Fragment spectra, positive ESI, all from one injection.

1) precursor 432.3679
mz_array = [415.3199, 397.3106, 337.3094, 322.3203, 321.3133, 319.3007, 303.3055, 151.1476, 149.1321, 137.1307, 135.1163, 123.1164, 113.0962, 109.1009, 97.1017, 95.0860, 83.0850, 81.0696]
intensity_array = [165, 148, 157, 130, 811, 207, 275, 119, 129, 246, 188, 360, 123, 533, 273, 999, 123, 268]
Ion C24H50NO5+, likely [M+NH4]+ of C24H46O5; structure open. Confidence 0.97. Elutes at 558 s.
Peaks:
m/z 337.3094 C22H41O2+ (C2H9NO3 lost)
m/z 319.3007 C22H39O+
m/z 303.3055 C22H39+
m/z 113.0962 C7H13O+
m/z 109.1009 C8H13+
m/z 97.1017 C7H13+
m/z 95.0860 C7H11+
m/z 83.0850 C6H11+
m/z 81.0696 C6H9+

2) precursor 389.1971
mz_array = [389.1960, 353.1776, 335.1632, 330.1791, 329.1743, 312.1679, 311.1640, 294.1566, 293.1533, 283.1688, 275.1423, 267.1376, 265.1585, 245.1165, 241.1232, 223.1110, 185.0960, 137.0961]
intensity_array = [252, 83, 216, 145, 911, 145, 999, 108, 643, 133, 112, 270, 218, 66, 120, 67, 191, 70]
Ion C22H29O6+, likely [M+H]+ of C22H28O6; structure open. Confidence 0.91. Elutes at 566 s.
Peaks:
m/z 389.1960 C22H29O6+ precursor
m/z 353.1776 C22H25O4+ (2 H2O lost)
m/z 329.1743 C20H25O4+ (C2H4O2 lost)
m/z 311.1640 C20H23O3+ (C2H6O3 lost)
m/z 293.1533 C20H21O2+ (C2H8O4 lost)
m/z 283.1688 C19H23O2+
m/z 275.1423 C20H19O+
m/z 267.1376 C18H19O2+
m/z 265.1585 C19H21O+
m/z 241.1232 C16H17O2+
m/z 185.0960 C13H13O+
m/z 137.0961 C9H13O+

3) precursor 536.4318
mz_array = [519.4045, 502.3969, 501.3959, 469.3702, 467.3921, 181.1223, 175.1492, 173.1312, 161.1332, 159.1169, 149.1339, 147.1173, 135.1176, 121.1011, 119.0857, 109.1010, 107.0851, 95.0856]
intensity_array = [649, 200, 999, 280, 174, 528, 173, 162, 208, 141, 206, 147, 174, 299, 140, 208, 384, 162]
Ion C32H58NO5+, likely [M+NH4]+ of C32H54O5; structure open. Confidence 0.96. Elutes at 566 s.
Peaks:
m/z 519.4045 C32H55O5+ (NH3 lost)
m/z 501.3959 C32H53O4+ (H2O + NH3 lost)
m/z 469.3702 C31H49O3+ (CH9NO2 lost)
m/z 181.1223 C11H17O2+
m/z 119.0857 C9H11+
m/z 109.1010 C8H13+
m/z 107.0851 C8H11+
m/z 95.0856 C7H11+

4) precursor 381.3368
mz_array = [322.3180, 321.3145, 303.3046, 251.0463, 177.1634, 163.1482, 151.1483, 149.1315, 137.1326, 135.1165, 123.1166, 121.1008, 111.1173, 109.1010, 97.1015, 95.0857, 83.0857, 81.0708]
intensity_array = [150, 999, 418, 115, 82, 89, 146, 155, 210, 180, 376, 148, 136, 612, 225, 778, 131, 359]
Tentative composition C24H45O3+. Confidence 0.79. Elutes at 574 s.
Peaks:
m/z 321.3145 C22H41O+ (C2H4O2 lost)
m/z 303.3046 C22H39+ (C2H6O3 lost)
m/z 177.1634 C13H21+
m/z 151.1483 C11H19+
m/z 137.1326 C10H17+
m/z 111.1173 C8H15+
m/z 109.1010 C8H13+
m/z 97.1015 C7H13+
m/z 95.0857 C7H11+
m/z 83.0857 C6H11+
m/z 81.0708 C6H9+

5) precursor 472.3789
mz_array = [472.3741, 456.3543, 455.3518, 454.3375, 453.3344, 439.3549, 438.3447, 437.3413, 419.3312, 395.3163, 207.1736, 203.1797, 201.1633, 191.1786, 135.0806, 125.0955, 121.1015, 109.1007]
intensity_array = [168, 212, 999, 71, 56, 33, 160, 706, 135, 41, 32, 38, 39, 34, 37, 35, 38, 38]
Ion C30H50NO3+, likely [M+NH4]+ of C30H46O3; structure open. Confidence 0.97. Elutes at 577 s.
Peaks:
m/z 455.3518 C30H47O3+ (NH3 lost)
m/z 437.3413 C30H45O2+ (H2O + NH3 lost)
m/z 419.3312 C30H43O+ (2 H2O + NH3 lost)

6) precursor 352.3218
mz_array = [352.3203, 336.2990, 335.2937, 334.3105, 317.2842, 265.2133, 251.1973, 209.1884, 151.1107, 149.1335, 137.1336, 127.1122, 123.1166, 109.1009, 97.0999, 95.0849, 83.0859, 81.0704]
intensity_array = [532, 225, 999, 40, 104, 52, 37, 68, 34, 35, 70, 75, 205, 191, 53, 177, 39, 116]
Ion formula C22H42NO2+; adduct and structure open. Confidence 0.99. Elutes at 582 s.
Peaks:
m/z 352.3203 C22H42NO2+ precursor
m/z 335.2937 C22H39O2+ (NH3 lost)
m/z 334.3105 C22H40NO+ (H2O lost)
m/z 317.2842 C22H37O+ (H2O + NH3 lost)
m/z 137.1336 C10H17+
m/z 127.1122 C8H15O+
m/z 109.1009 C8H13+
m/z 95.0849 C7H11+
m/z 81.0704 C6H9+

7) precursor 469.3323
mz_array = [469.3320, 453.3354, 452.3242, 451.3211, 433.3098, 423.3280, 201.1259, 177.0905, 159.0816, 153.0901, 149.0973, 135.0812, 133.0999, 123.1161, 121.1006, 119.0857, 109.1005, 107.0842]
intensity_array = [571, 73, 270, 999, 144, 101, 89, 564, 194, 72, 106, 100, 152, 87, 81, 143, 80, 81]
Ion formula C30H45O4+; adduct and structure open. Confidence 1.00. Elutes at 588 s.
Peaks:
m/z 469.3320 C30H45O4+ precursor
m/z 451.3211 C30H43O3+ (H2O lost)
m/z 433.3098 C30H41O2+ (2 H2O lost)
m/z 423.3280 C29H43O2+ (CH2O2 lost)
m/z 159.0816 C11H11O+
m/z 149.0973 C10H13O+
m/z 135.0812 C9H11O+
m/z 119.0857 C9H11+

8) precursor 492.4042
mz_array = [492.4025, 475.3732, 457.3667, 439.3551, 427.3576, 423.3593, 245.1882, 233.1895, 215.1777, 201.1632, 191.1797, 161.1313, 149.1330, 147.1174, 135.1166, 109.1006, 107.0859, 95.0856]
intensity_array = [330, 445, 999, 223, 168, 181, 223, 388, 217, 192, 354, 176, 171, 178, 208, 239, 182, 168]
Ion C30H54NO4+, likely [M+NH4]+ of C30H50O4; structure open. Confidence 0.96. Elutes at 599 s.
Peaks:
m/z 492.4025 C30H54NO4+ precursor
m/z 457.3667 C30H49O3+ (H2O + NH3 lost)
m/z 427.3576 C29H47O2+ (CH7NO2 lost)
m/z 233.1895 C16H25O+
m/z 201.1632 C15H21+
m/z 191.1797 C14H23+
m/z 109.1006 C8H13+
m/z 107.0859 C8H11+
m/z 95.0856 C7H11+

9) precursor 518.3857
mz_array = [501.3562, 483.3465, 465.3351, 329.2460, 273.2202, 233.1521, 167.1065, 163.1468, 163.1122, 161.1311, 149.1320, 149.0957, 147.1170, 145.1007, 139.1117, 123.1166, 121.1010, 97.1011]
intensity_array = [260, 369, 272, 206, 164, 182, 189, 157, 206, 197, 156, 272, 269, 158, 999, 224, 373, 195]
Ion C31H52NO5+, likely [M+NH4]+ of C31H48O5; structure open. Confidence 0.95. Elutes at 600 s.
Peaks:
m/z 501.3562 C31H49O5+ (NH3 lost)
m/z 483.3465 C31H47O4+ (H2O + NH3 lost)
m/z 465.3351 C31H45O3+ (2 H2O + NH3 lost)
m/z 167.1065 C10H15O2+
m/z 163.1122 C11H15O+
m/z 149.0957 C10H13O+
m/z 145.1007 C11H13+
m/z 139.1117 C9H15O+
m/z 97.1011 C7H13+

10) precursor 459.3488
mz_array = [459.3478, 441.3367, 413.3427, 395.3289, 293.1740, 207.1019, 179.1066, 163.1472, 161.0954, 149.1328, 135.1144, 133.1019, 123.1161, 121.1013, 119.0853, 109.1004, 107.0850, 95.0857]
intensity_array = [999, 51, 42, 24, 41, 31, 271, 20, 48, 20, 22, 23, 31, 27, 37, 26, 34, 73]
Ion formula C29H47O4+; adduct and structure open. Confidence 1.00. Elutes at 602 s.
Peaks:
m/z 459.3478 C29H47O4+ precursor
m/z 441.3367 C29H45O3+ (H2O lost)
m/z 413.3427 C28H45O2+ (CH2O2 lost)
m/z 293.1740 C17H25O4+
m/z 207.1019 C12H15O3+
m/z 179.1066 C11H15O2+
m/z 119.0853 C9H11+
m/z 107.0850 C8H11+
m/z 95.0857 C7H11+

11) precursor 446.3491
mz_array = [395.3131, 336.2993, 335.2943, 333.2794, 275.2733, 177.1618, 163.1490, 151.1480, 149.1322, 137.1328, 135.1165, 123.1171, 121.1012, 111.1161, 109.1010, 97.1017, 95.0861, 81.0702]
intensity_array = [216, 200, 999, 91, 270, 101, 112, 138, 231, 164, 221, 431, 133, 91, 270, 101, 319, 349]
Ion C24H48NO6+, likely [M+NH4]+ of C24H44O6; structure open. Confidence 0.98. Elutes at 609 s.
Peaks:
m/z 335.2943 C22H39O2+
m/z 333.2794 C22H37O2+
m/z 151.1480 C11H19+
m/z 137.1328 C10H17+
m/z 109.1010 C8H13+
m/z 97.1017 C7H13+
m/z 95.0861 C7H11+
m/z 81.0702 C6H9+

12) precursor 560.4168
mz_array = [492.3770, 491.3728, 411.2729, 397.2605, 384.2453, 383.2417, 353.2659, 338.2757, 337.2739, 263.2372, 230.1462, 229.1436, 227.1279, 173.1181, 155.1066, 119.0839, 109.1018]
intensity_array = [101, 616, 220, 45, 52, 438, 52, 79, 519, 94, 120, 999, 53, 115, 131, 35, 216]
No confident match or formula. Elutes at 610 s.

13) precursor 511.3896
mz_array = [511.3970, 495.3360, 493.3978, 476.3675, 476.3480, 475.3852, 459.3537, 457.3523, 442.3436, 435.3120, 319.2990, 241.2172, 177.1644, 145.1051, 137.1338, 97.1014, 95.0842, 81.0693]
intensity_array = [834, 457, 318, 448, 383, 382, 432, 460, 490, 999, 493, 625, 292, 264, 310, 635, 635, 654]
Ion formula C32H51N2O3+; adduct and structure open. This ion alone may not settle the call. Confidence 0.93. Elutes at 611 s.
Peaks:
m/z 511.3970 C32H51N2O3+ precursor
m/z 459.3537 C32H45NO+•
m/z 442.3436 C29H46O3+•
m/z 435.3120 C29H41NO2+•
m/z 241.2172 C15H29O2+
m/z 177.1644 C13H21+
m/z 137.1338 C10H17+
m/z 97.1014 C7H13+
m/z 81.0693 C6H9+

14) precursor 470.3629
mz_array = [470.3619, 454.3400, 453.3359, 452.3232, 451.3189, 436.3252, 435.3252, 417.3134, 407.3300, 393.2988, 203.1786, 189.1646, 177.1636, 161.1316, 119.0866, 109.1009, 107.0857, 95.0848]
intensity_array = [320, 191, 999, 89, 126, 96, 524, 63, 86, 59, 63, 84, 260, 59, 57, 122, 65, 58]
Ion C30H48NO3+, likely [M+NH4]+ of C30H44O3; structure open. Confidence 0.94. Elutes at 612 s.
Peaks:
m/z 470.3619 C30H48NO3+ precursor
m/z 453.3359 C30H45O3+ (NH3 lost)
m/z 436.3252 C29H42NO2+ (CH6O lost)
m/z 435.3252 C30H43O2+ (H2O + NH3 lost)
m/z 407.3300 C29H43O+ (CH5NO2 lost)
m/z 189.1646 C14H21+
m/z 177.1636 C13H21+
m/z 119.0866 C9H11+
m/z 109.1009 C8H13+
m/z 107.0857 C8H11+

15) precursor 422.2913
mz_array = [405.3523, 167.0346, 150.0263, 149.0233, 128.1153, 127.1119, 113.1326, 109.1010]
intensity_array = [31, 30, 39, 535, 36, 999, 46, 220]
Tentative composition C24H40NO5+. Confidence 0.86. Elutes at 614 s.
Peaks:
m/z 149.0233 C8H5O3+
m/z 127.1119 C8H15O+
m/z 113.1326 C8H17+
m/z 109.1010 C8H13+

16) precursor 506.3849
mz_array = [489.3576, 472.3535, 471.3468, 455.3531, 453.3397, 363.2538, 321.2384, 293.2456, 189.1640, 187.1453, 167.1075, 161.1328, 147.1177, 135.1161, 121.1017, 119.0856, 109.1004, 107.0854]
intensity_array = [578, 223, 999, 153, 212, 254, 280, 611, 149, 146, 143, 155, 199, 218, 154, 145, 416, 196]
Ion C30H52NO5+, likely [M+NH4]+ of C30H48O5; structure open. Confidence 0.93. Elutes at 615 s.
Peaks:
m/z 489.3576 C30H49O5+ (NH3 lost)
m/z 472.3535 C30H48O4+•
m/z 471.3468 C30H47O4+ (H2O + NH3 lost)
m/z 453.3397 C30H45O3+ (2 H2O + NH3 lost)
m/z 363.2538 C22H35O4+
m/z 189.1640 C14H21+
m/z 167.1075 C10H15O2+
m/z 119.0856 C9H11+
m/z 107.0854 C8H11+

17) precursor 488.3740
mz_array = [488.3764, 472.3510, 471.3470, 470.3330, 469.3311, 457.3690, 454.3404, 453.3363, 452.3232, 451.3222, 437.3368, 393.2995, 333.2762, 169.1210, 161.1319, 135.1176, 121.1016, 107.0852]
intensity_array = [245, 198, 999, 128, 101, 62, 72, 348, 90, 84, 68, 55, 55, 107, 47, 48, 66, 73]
Ion C30H50NO4+, likely [M+NH4]+ of C30H46O4; structure open. Confidence 0.93. Elutes at 619 s.
Peaks:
m/z 488.3764 C30H50NO4+ precursor
m/z 471.3470 C30H47O4+ (NH3 lost)
m/z 453.3363 C30H45O3+ (H2O + NH3 lost)
m/z 393.2995 C24H41O4+ (C6H9N lost)
m/z 107.0852 C8H11+

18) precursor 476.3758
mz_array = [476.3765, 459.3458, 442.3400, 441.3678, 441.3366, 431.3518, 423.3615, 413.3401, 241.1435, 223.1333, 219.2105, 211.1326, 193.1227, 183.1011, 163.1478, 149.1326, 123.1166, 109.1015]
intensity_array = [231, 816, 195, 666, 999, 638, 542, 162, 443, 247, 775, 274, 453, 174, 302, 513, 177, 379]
Ion C29H50NO4+, likely [M+NH4]+ of C29H46O4; structure open. Confidence 0.91. Elutes at 623 s.
Peaks:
m/z 476.3765 C29H50NO4+ precursor
m/z 459.3458 C29H47O4+ (NH3 lost)
m/z 441.3366 C29H45O3+ (H2O + NH3 lost)
m/z 431.3518 C28H47O3+ (CH3NO lost)
m/z 241.1435 C13H21O4+
m/z 223.1333 C13H19O3+
m/z 219.2105 C16H27+
m/z 211.1326 C12H19O3+
m/z 193.1227 C12H17O2+
m/z 183.1011 C10H15O3+
m/z 109.1015 C8H13+

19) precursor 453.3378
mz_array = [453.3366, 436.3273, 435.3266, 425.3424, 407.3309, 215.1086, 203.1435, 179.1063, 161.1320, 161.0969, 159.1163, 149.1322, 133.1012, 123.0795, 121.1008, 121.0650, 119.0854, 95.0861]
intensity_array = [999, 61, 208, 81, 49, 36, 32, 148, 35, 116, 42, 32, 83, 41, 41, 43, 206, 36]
Ion formula C30H45O3+; adduct and structure open. Confidence 1.00. Elutes at 625 s.
Peaks:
m/z 453.3366 C30H45O3+ precursor
m/z 435.3266 C30H43O2+ (H2O lost)
m/z 425.3424 C29H45O2+ (CO lost)
m/z 407.3309 C29H43O+ (CH2O2 lost)
m/z 215.1086 C14H15O2+
m/z 203.1435 C14H19O+
m/z 179.1063 C11H15O2+
m/z 161.0969 C11H13O+
m/z 121.0650 C8H9O+
m/z 119.0854 C9H11+
m/z 95.0861 C7H11+

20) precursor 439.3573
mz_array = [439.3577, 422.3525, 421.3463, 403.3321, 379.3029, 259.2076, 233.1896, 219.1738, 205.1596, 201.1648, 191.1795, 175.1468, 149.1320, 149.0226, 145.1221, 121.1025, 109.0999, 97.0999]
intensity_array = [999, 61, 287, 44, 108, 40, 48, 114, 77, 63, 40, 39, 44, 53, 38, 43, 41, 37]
Ion formula C30H47O2+; adduct and structure open. Confidence 0.98. Elutes at 628 s.
Peaks:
m/z 439.3577 C30H47O2+ precursor
m/z 421.3463 C30H45O+ (H2O lost)
m/z 379.3029 C27H39O+ (C3H8O lost)
m/z 259.2076 C18H27O+
m/z 233.1896 C16H25O+
m/z 219.1738 C15H23O+
m/z 205.1596 C14H21O+
m/z 201.1648 C15H21+
m/z 191.1795 C14H23+
m/z 145.1221 C8H17O2+

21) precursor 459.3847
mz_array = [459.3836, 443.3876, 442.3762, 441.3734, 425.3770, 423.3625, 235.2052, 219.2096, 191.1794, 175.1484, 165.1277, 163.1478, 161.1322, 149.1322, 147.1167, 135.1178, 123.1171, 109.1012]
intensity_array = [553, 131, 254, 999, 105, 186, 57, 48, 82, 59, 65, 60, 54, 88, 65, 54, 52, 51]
Ion formula C30H51O3+; adduct and structure open. Confidence 1.00. Elutes at 632 s.
Peaks:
m/z 459.3836 C30H51O3+ precursor
m/z 441.3734 C30H49O2+ (H2O lost)
m/z 423.3625 C30H47O+ (2 H2O lost)
m/z 235.2052 C16H27O+
m/z 191.1794 C14H23+
m/z 165.1277 C11H17O+
m/z 109.1012 C8H13+

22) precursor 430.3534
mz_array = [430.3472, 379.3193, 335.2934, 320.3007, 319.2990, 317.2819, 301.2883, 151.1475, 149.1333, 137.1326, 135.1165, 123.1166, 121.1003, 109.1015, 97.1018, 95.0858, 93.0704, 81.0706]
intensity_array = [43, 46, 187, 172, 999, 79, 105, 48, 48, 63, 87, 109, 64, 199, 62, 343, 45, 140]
Ion C24H48NO5+, likely [M+NH4]+ of C24H44O5; structure open. Confidence 0.96. Elutes at 635 s.
Peaks:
m/z 319.2990 C22H39O+
m/z 301.2883 C22H37+
m/z 137.1326 C10H17+
m/z 109.1015 C8H13+
m/z 97.1018 C7H13+
m/z 95.0858 C7H11+
m/z 93.0704 C7H9+
m/z 81.0706 C6H9+

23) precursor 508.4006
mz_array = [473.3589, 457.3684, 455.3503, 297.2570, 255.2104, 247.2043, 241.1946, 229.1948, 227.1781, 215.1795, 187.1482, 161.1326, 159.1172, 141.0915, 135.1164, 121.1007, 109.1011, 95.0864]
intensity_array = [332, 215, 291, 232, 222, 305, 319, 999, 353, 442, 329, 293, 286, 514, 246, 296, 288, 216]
Ion C30H54NO5+, likely [M+NH4]+ of C30H50O5; structure open. Confidence 0.95. Elutes at 635 s.
Peaks:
m/z 255.2104 C19H27+
m/z 241.1946 C18H25+
m/z 229.1948 C17H25+
m/z 215.1795 C16H23+
m/z 187.1482 C14H19+
m/z 141.0915 C8H13O2+
m/z 109.1011 C8H13+
m/z 95.0864 C7H11+

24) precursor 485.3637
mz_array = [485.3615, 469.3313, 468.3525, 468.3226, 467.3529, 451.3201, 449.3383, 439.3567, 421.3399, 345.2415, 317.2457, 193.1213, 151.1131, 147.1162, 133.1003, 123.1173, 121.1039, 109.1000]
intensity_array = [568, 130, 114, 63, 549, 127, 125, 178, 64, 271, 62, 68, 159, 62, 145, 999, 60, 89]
Ion formula C31H49O4+; adduct and structure open. Confidence 0.97. Elutes at 637 s.
Peaks:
m/z 485.3615 C31H49O4+ precursor
m/z 469.3313 C30H45O4+ (CH4 lost)
m/z 467.3529 C31H47O3+ (H2O lost)
m/z 451.3201 C30H43O3+ (CH6O lost)
m/z 439.3567 C30H47O2+ (CH2O2 lost)
m/z 345.2415 C22H33O3+
m/z 151.1131 C10H15O+

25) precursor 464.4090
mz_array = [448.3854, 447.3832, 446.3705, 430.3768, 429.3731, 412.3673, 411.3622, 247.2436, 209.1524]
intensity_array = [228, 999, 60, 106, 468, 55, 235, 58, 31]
Ion C29H54NO3+, likely [M+NH4]+ of C29H50O3; structure open. Confidence 0.97. Elutes at 641 s.
Peaks:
m/z 447.3832 C29H51O3+ (NH3 lost)
m/z 429.3731 C29H49O2+ (H2O + NH3 lost)
m/z 411.3622 C29H47O+ (2 H2O + NH3 lost)
m/z 247.2436 C18H31+

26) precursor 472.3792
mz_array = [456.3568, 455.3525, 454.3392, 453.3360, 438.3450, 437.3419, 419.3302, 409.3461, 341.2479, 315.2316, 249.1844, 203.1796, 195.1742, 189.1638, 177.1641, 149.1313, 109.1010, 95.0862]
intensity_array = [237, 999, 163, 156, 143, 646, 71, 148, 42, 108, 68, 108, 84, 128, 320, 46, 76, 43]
Ion formula C30H50NO3+; adduct and structure open. Confidence 1.00. Elutes at 646 s.
Peaks:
m/z 455.3525 C30H47O3+ (NH3 lost)
m/z 437.3419 C30H45O2+ (H2O + NH3 lost)
m/z 419.3302 C30H43O+ (2 H2O + NH3 lost)
m/z 409.3461 C29H45O+ (CH5NO2 lost)
m/z 341.2479 C23H33O2+
m/z 315.2316 C21H31O2+
m/z 249.1844 C16H25O2+
m/z 203.1796 C15H23+
m/z 195.1742 C13H23O+
m/z 189.1638 C14H21+
m/z 177.1641 C13H21+
m/z 109.1010 C8H13+
m/z 95.0862 C7H11+

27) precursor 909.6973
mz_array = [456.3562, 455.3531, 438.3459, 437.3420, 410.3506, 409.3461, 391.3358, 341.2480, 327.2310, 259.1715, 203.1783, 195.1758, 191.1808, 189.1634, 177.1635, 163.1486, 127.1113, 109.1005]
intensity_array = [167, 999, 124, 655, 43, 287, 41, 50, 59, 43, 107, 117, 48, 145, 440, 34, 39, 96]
Ion formula C60H93O6+; adduct and structure open. Likely class: Prenol lipids. Confidence 0.94. Elutes at 649 s.
Peaks:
m/z 455.3531 C30H47O3+
m/z 437.3420 C30H45O2+
m/z 409.3461 C29H45O+
m/z 391.3358 C29H43+
m/z 341.2480 C23H33O2+
m/z 327.2310 C22H31O2+
m/z 259.1715 C17H23O2+
m/z 195.1758 C13H23O+
m/z 191.1808 C14H23+
m/z 189.1634 C14H21+
m/z 177.1635 C13H21+
m/z 109.1005 C8H13+

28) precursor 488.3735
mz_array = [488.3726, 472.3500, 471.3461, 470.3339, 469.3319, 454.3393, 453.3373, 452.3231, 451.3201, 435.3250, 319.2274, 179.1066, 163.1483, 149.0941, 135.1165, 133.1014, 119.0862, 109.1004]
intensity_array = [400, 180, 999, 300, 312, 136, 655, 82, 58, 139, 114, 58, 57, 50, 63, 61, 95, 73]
Ion C30H50NO4+, likely [M+NH4]+ of C30H46O4; structure open. Confidence 0.94. Elutes at 651 s.
Peaks:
m/z 488.3726 C30H50NO4+ precursor
m/z 471.3461 C30H47O4+ (NH3 lost)
m/z 453.3373 C30H45O3+ (H2O + NH3 lost)
m/z 435.3250 C30H43O2+ (2 H2O + NH3 lost)
m/z 319.2274 C20H31O3+
m/z 179.1066 C11H15O2+
m/z 119.0862 C9H11+

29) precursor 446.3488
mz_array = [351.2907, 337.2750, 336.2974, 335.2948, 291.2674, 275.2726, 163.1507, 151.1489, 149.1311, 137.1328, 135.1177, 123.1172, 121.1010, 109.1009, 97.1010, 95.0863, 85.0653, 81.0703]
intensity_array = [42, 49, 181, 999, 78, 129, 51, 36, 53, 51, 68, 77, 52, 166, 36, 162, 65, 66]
Ion C24H48NO6+, likely [M+NH4]+ of C24H44O6; structure open. Confidence 0.98. Elutes at 651 s.
Peaks:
m/z 351.2907 C22H39O3+ (C2H9NO3 lost)
m/z 337.2750 C21H37O3+
m/z 335.2948 C22H39O2+
m/z 137.1328 C10H17+
m/z 109.1009 C8H13+
m/z 95.0863 C7H11+
m/z 85.0653 C5H9O+
m/z 81.0703 C6H9+

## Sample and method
Source given for the study: eudicotyledons
Mass spectrometer: Maxis II q-TOF
Preparation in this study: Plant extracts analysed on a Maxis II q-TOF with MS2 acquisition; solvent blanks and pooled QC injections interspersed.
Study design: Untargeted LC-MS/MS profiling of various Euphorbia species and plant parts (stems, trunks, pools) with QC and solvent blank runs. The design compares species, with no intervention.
Project: Various plant parts
